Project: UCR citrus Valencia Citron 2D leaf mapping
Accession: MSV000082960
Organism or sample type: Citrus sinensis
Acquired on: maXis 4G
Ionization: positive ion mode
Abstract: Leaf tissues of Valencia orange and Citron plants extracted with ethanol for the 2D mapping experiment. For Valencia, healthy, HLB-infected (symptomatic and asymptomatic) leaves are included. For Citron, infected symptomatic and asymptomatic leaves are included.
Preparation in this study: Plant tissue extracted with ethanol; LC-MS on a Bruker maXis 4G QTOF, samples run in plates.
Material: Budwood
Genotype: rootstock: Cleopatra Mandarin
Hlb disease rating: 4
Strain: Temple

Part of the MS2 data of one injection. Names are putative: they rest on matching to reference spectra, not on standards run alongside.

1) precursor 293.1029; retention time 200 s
large: 233.0813 [C13H13O4+] 293.1019 [C15H17O6+ (precursor)] 275.0898 189.0550 [C11H9O3+]. medium: 221.0452 [C11H9O5+] 217.0502 [C12H9O4+] 205.0487 219.0274 234.0834 218.0579.
Interpretation: C15H17O6+; most likely C15H16O6 as [M+H]+. No structure assigned. Likely class: Coumarins and derivatives. (p = 0.94).
Ranked candidates for C15H16O6 [M+H]+: Grandmarin, COc1cc2c(c3oc(=O)ccc13)C(O)C(O)C(C)(C)O2 0.32; something else 0.68

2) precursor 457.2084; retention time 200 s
large: 191.1436 [C13H19O+]. medium: 147.1177 [C11H15+] 192.1470 209.1535 [C13H21O2+].
Interpretation: Composition C22H33O10+; not identified further. (p = 0.94)

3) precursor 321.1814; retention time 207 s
large: 166.0860 [C9H12NO2+] 86.0968 [C5H12N+] 128.1075 [C7H14NO+] 120.0785 156.1066. medium: 167.0867 315.1447 321.1857 [C17H25N2O4+ (precursor)] 298.0629 123.1199.
Interpretation: C17H25N2O4+; most likely C17H24N2O4 as [M+H]+. No structure assigned. Likely class: Carboxylic acids and derivatives. (p = 0.94).
Ranked candidates for C17H24N2O4 [M+H]+: CC(=O)NC(CC(C)C)C(=O)NC(Cc1ccccc1)C(=O)O 0.20; CCC(C)C(NC(C)=O)C(=O)NC(Cc1ccccc1)C(=O)O (in silico) 0.16; something else 0.64

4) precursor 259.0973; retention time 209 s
large: 259.0963 [C15H15O4+ (precursor)]. medium: 229.0496 [C13H9O4+] 205.0477 189.0530. small: 131.0505 [C9H7O+] 244.0740 [C14H12O4+•] 217.0504 [C12H9O4+] 203.0707 [C12H11O3+] 226.1211 228.0733.
Interpretation: Composition C15H15O4+; not identified further. Likely class: Coumarins and derivatives. (p = 1.00)

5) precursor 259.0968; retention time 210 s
large: 259.0960 [C15H15O4+ (precursor)]. medium: 229.0512 [C13H9O4+] 205.0496 [C11H9O4+] 217.0519 189.0557 [C11H9O3+] 227.0720 [C14H11O3+] 243.0993 201.0591. small: 231.1031 [C14H15O3+] 226.1249.
Interpretation: Composition C15H15O4+; not identified further. (p = 1.00)

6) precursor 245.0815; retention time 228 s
large: 245.0809 [C14H13O4+ (precursor)]. medium: 189.0547 [C11H9O3+] 191.0341 [C10H7O4+] 229.1461 227.0681 143.0874 131.0494 [C9H7O+] 199.0753 [C13H11O2+]. small: 175.0381 203.0364.
Interpretation: Composition C14H13O4+; not identified further. (p = 0.99).
Ranked candidates for C14H12O4 [M+H]+: C=C(C)C1OC1c1c(O)ccc2ccc(=O)oc12 0.09; 5-hydroxy-2,2-dimethylpyrano[3,2-g]chromen-6-one, CC1(C)C=Cc2c(cc3occc(=O)c3c2O)O1 0.08; C=C(C)C1Cc2c(cc3oc(=O)ccc3c2O)O1 0.07; Apiumetin, C=C(C)C1Cc2cc3ccc(=O)oc3c(O)c2O1 0.07; C=C(C)C1Cc2c(c(O)cc3ccc(=O)oc23)O1 0.05; something else 0.64

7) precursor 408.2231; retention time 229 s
large: 187.0966 [C9H15O4+] 373.1873 [C18H29O8+]. medium: 245.1395 [C12H21O5+] 111.0461 129.0563 391.1973 [C18H31O9+] 374.1950. small: 188.0993.
Interpretation: Composition C18H34NO9+; not identified further. This ion alone may not settle the call. (p = 0.90)

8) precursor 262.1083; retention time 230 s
large: 245.0814 [C14H13O4+] 203.0714 [C12H11O3+]. medium: 246.0845 212.0464. small: 227.0721 204.0757.
Interpretation: Composition C14H16NO4+; not identified further. (p = 1.00)

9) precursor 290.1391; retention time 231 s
large: 245.0823 [C14H13O4+]. medium: 203.0701 [C12H11O3+] 290.1379 [C16H20NO4+ (precursor)] 246.0856 227.0702 [C14H11O3+] 230.0584. small: 273.0619 204.0785 271.1974 187.0403 [C11H7O3+].
Interpretation: Composition C16H20NO4+; not identified further. (p = 0.93)

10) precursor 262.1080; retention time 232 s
large: 245.0810 [C14H13O4+] 203.0710 [C12H11O3+]. medium: 246.0842 212.0471 227.0713 [C14H11O3+]. small: 230.0576.
Interpretation: Composition C14H16NO4+; not identified further. (p = 1.00)

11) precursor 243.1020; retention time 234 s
large: 243.1021 [C15H15O3+ (precursor)] 189.0556 [C11H9O3+] 201.0550 [C12H9O3+]. medium: 203.0708 [C12H11O3+] 131.0494 [C9H7O+] 187.0392 [C11H7O3+] 173.0591 175.0409 159.0444 [C10H7O2+] 185.0593 [C12H9O2+].
Interpretation: Composition C15H15O3+; not identified further. Likely class: Coumarins and derivatives. (p = 1.00)

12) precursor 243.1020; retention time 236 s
large: 243.1018 [C15H15O3+ (precursor)]. medium: 189.0546 [C11H9O3+] 201.0549 [C12H9O3+] 175.0399 [C10H7O3+] 159.0443 [C10H7O2+] 131.0503 [C9H7O+] 213.0524. small: 228.0797 [C14H12O3+•] 187.0423 215.0701 [C13H11O3+].
Interpretation: Composition C15H15O3+; not identified further. Likely class: Coumarins and derivatives. (p = 1.00)

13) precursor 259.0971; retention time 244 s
large: 259.0968 [C15H15O4+ (precursor)] 229.0510 [C13H9O4+]. medium: 189.0562 [C11H9O3+] 217.0469 205.0510 [C11H9O4+] 241.0833. small: 201.0545 [C12H9O3+] 227.0668 244.0758 220.1009.
Interpretation: Composition C15H15O4+; not identified further. (p = 1.00).
Ranked candidates for C15H14O4 [M+H]+: 5-Methoxyseselin, COc1cc2c(c3oc(=O)ccc13)C=CC(C)(C)O2 0.24; 4-methoxy-8,8-dimethylpyrano[2,3-f]chromen-2-one, COc1cc(=O)oc2c3c(ccc12)OC(C)(C)C=C3 0.12; Alloxanthoxyletin, COc1cc2oc(=O)ccc2c2c1C=CC(C)(C)O2 0.05; Xanthoxyletin, COc1c2c(cc3oc(=O)ccc13)OC(C)(C)C=C2 0.03; something else 0.56

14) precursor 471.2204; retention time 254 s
large: 471.2202 [C21H36NaO10+ (precursor)]. medium: 227.0890 [C9H16NaO5+] 267.1194 245.1401 [C12H21O5+]. small: 246.1407 129.0546 [C6H9O3+] 187.0942 [C7H16NaO4+] 228.0911 111.0439 [C6H7O2+] 268.1187.
Interpretation: C21H36NaO10+; most likely C21H36O10 as [M+Na]+. No structure assigned. (p = 0.96)

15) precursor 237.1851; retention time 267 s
large: 219.1754 [C15H23O+] 161.1335 [C12H17+] 237.1879 [C15H25O2+ (precursor)]. medium: 85.0648 [C5H9O+] 119.0865 [C9H11+] 133.1011 [C10H13+] 173.1371 99.0810 [C6H11O+] 145.1014 163.1158.
Interpretation: Composition C15H25O2+; not identified further. (p = 1.00)

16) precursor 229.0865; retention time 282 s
large: 229.0851 [C14H13O3+ (precursor)] 175.0392 [C10H7O3+]. medium: 187.0397 [C11H7O3+] 159.0418 213.0551 [C13H9O3+]. small: 214.0622 [C13H10O3+•] 211.0758 [C14H11O2+] 185.0600 [C12H9O2+] 131.0492 [C9H7O+] 147.0474.
Interpretation: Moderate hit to Angenomalin, C=C(C)C1Cc2c(ccc3ccc(=O)oc23)O1; C14H12O3 as [M+H]+. The formula is firmer than the structure. (Phenylpropanoids and polyketides > Coumarins and derivatives)

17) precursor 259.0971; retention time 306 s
large: 259.0965 [C15H15O4+ (precursor)]. medium: 205.0501 [C11H9O4+] 229.0506 [C13H9O4+] 243.0659 [C14H11O4+] 244.0718 252.9514. small: 227.0706 [C14H11O3+] 189.0547 [C11H9O3+] 190.0253 201.0553 [C12H9O3+].
Interpretation: Composition C15H15O4+; not identified further. (p = 1.00)

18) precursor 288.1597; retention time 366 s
large: 243.1017 [C15H15O3+] 189.0554 [C11H9O3+] 279.0839. medium: 243.0644 270.0802 273.0686 201.0547 [C12H9O3+] 244.1044 215.0692 274.0900.
Interpretation: Composition C17H22NO3+; not identified further. (p = 0.97)

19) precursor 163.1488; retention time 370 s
large: 163.1483 [C12H19+ (precursor)] 107.0862 [C8H11+] 81.0700 [C6H9+]. medium: 91.0543 [C7H7+] 108.0809 95.0768 99.0440 105.0325. small: 108.9484 119.0497.
Interpretation: Composition C12H19+; not identified further. (p = 0.96)

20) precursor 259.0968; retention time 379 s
large: 259.0966 [C15H15O4+ (precursor)]. medium: 229.0509 [C13H9O4+] 205.0495 [C11H9O4+] 189.0558 [C11H9O3+] 202.0878 217.0505 [C12H9O4+]. small: 227.0692 217.0864 [C13H13O3+] 144.0803 202.0271 [C11H6O4+•].
Interpretation: Composition C15H15O4+; not identified further. (p = 1.00)

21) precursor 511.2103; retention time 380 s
large: 267.0999 [C15H16NaO3+]. medium: 268.1025 265.0822.
Interpretation: Composition C30H32NaO6+; not identified further. (p = 0.94)

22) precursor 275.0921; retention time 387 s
large: 233.0807 [C13H13O4+]. medium: 275.0910 [C15H15O5+ (precursor)] 177.0553 [C10H9O3+] 205.0500 [C11H9O4+] 234.0791 149.0229 [C8H5O3+] 252.9601 217.0513 169.0449 234.0318.
Interpretation: Composition C15H15O5+; not identified further. (p = 0.93)

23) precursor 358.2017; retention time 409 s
large: 313.1435 [C19H21O4+]. medium: 257.0754 316.1141 356.1403 163.0574 271.0992 346.3979 259.1069 77.0378 [C6H5+] 306.9146.
Interpretation: Composition C21H28NO4+; not identified further. (p = 0.91)

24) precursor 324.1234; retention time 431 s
large: 324.1234 [C19H18NO4+ (precursor)] 294.0767 [C17H12NO4+]. medium: 309.1012 [C18H15NO4+•] 266.0783 281.0735 280.0565 268.0622 [C15H10NO4+] 265.0120 285.1169. small: 278.9132.
Interpretation: Composition C19H18NO4+; not identified further. (p = 0.98)

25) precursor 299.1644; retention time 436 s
large: 299.1642 [C19H23O3+ (precursor)] 187.0392 [C11H7O3+] 243.1019 [C15H15O3+]. medium: 188.0422 159.0441 [C10H7O2+] 131.0496 [C9H7O+].
Interpretation: C19H23O3+; most likely C19H22O3 as [M+H]+. No structure assigned. (p = 0.95).
Ranked candidates for C19H22O3 [M+H]+: 7-hydroxy-6,8-bis(3-methylbut-2-enyl)chromen-2-one, CC(C)=CCc1cc2ccc(=O)oc2c(CC=C(C)C)c1O 0.15; something else 0.85

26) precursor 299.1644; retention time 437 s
large: 299.1646 [C19H23O3+ (precursor)] 187.0390 [C11H7O3+] 243.1012 [C15H15O3+]. medium: 131.0497 [C9H7O+] 188.0434 244.1060 159.0445 [C10H7O2+].
Interpretation: C19H23O3+; most likely C19H22O3 as [M+H]+. No structure assigned. (p = 0.95).
Ranked candidates for C19H22O3 [M+H]+: 7-hydroxy-6,8-bis(3-methylbut-2-enyl)chromen-2-one, CC(C)=CCc1cc2ccc(=O)oc2c(CC=C(C)C)c1O 0.15; something else 0.85

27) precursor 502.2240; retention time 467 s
large: 189.0548 [C11H9O3+] 485.1980 [C30H29O6+] 486.2007 265.0850 203.0706 [C12H11O3+]. medium: 190.0598 377.1027 [C22H17O6+] 131.0506 283.1326 [C18H19O3+] 271.0812.
Interpretation: C30H32NO6+; most likely C30H28O6 as [M+NH4]+. No structure assigned. Likely class: Coumarins and derivatives. (p = 0.99)

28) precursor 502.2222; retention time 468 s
large: 189.0550 [C11H9O3+] 485.1962 [C30H29O6+] 265.0839 283.1338 [C18H19O3+]. medium: 203.0706 [C12H11O3+] 486.2001 255.1000 190.0568 377.1013 271.0837.
Interpretation: C30H32NO6+; most likely C30H28O6 as [M+NH4]+. No structure assigned. Likely class: Coumarins and derivatives. (p = 0.99)

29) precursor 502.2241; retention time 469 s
large: 189.0551 [C11H9O3+] 485.1954 [C30H29O6+] 265.0828. medium: 486.1992 203.0710 [C12H11O3+] 283.1331 [C18H19O3+] 131.0497 [C9H7O+] 255.1028 [C16H15O3+] 271.0805 229.0863 [C14H13O3+].
Interpretation: C30H32NO6+; most likely C30H28O6 as [M+NH4]+. No structure assigned. (p = 0.99)

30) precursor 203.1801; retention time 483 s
large: 203.1803 [C15H23+ (precursor)]. medium: 147.1171 [C11H15+] 133.1018 [C10H13+] 119.0861 [C9H11+] 95.0854 [C7H11+] 161.1336 [C12H17+]. small: 121.1018 [C9H13+] 109.1008 [C8H13+] 123.1179 [C9H15+] 175.1490 [C13H19+].
Interpretation: Composition C15H23+; not identified further. (p = 1.00)

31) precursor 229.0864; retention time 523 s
large: 229.0856 [C14H13O3+ (precursor)]. medium: 175.0392 [C10H7O3+] 187.0410 214.0639 [C13H10O3+•] 159.0443 [C10H7O2+] 213.0548 [C13H9O3+]. small: 155.0846 187.0750 [C12H11O2+] 201.0516 189.0525.
Interpretation: Composition C14H13O3+; not identified further. (p = 1.00).
Ranked candidates: 2,2-dimethylpyrano[3,2-h]chromen-9-one, CC1(C)C=Cc2ccc3ccc(=O)oc3c2O1 as [M+H]+ 0.04; Marmesin, CC(C)(O)C1Cc2cc3ccc(=O)oc3cc2O1 as [M+H-H2O]+ 0.04; 2,2-dimethylpyrano[3,2-c]chromen-5-one, CC1(C)C=Cc2c(c3ccccc3oc2=O)O1 as [M+H]+ 0.03; angenomalin, C=C(C)C1Cc2c(ccc3ccc(=O)oc23)O1 as [M+H]+ 0.03; something else 0.86

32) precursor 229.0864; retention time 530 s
large: 229.0871 [C14H13O3+ (precursor)]. medium: 175.0388 [C10H7O3+] 159.0416 187.0414 214.0644. small: 213.0548 [C13H9O3+] 187.0742 173.0600 [C11H9O2+] 200.9466 211.0713.
Interpretation: Composition C14H13O3+; not identified further. Likely class: Coumarins and derivatives. (p = 1.00).
Ranked candidates: Seselin, CC1(C)C=Cc2c(ccc3ccc(=O)oc23)O1 as [M+H]+ 0.24; Marmesin, CC(C)(O)C1Cc2cc3ccc(=O)oc3cc2O1 as [M+H-H2O]+ 0.16; 2,2-dimethylpyrano[3,2-c]chromen-5-one, CC1(C)C=Cc2c(c3ccccc3oc2=O)O1 as [M+H]+ 0.11; 2-prop-1-en-2-yl-2,3-dihydrofuro[2,3-g]chromen-6-one, C=C(C)C1Cc2cc3oc(=O)ccc3cc2O1 as [M+H]+ 0.06; something else 0.43

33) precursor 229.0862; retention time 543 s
large: 229.0864 [C14H13O3+ (precursor)]. medium: 175.0391 [C10H7O3+] 214.0637 [C13H10O3+•] 213.0561 [C13H9O3+]. small: 159.0451 [C10H7O2+] 187.0411 131.0491 [C9H7O+] 147.0452 [C9H7O2+] 142.0764 183.0839.
Interpretation: Composition C14H13O3+; not identified further. Likely class: Coumarins and derivatives. (p = 1.00).
Ranked candidates: Marmesin, CC(C)(O)C1Cc2cc3ccc(=O)oc3cc2O1 as [M+H-H2O]+ 0.23; angenomalin, C=C(C)C1Cc2c(ccc3ccc(=O)oc23)O1 as [M+H]+ 0.07; 2-prop-1-en-2-yl-2,3-dihydrofuro[2,3-g]chromen-6-one, C=C(C)C1Cc2cc3oc(=O)ccc3cc2O1 as [M+H]+ 0.05; something else 0.65

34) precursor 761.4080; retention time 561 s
large: 313.1440 [C19H21O4+] 381.2060 [C24H29O4+]. medium: 314.1472 257.0816 [C15H13O4+] 382.2069 271.0970 [C16H15O4+].
Interpretation: Composition C48H57O8+; not identified further. Likely class: Coumarins and derivatives. (p = 0.98)

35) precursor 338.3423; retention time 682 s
large: 338.3422 [C22H44NO+ (precursor)]. medium: 321.3150 [C22H41O+]. small: 303.3040 97.1018 [C7H13+] 83.0862 [C6H11+] 135.1179 [C10H15+] 111.1174 [C8H15+] 322.3189 128.1075 [C7H14NO+] 170.1551 [C10H20NO+].
Interpretation: FA 22:1 amide, C22H43NO, [M+H]+ (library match).

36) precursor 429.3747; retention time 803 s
large: 429.3737 [C29H49O2+ (precursor)] 165.0910 [C10H13O2+]. medium: 191.1089 163.1098 90.9756 205.1229 [C13H17O2+] 177.0885. small: 166.0920 176.0843 258.8925.
Interpretation: Composition C29H49O2+; not identified further. (p = 0.96)

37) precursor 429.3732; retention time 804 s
large: 429.3726 [C29H49O2+ (precursor)] 165.0906 [C10H13O2+]. medium: 90.9773 205.1237 [C13H17O2+] 166.0948. small: 135.0777 191.1088 163.1147 386.9830 219.1389 [C14H19O2+].
Interpretation: Composition C29H49O2+; not identified further. (p = 0.98)

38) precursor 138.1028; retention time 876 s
large: 138.1027 [C7H12N3+ (precursor)]. small: 99.0926 [C5H11N2+] 111.0562 79.0552 [C6H7+] 95.0742.
Interpretation: C7H12N3+; most likely C7H11N3 as [M+H]+. No structure assigned. (p = 0.91).
Ranked candidates for C7H11N3 [M+H]+: 2,4,6-triaminotoluene, Cc1c(N)cc(N)cc1N 0.15; 1-ethenyl-5-prop-1-en-2-yl-4,5-dihydrotriazole, C=CN1N=NCC1C(=C)C 0.05; 1,4,5-trimethyl-6-methylidenetriazine, C=C1C(C)=C(C)N=NN1C 0.03; something else 0.77
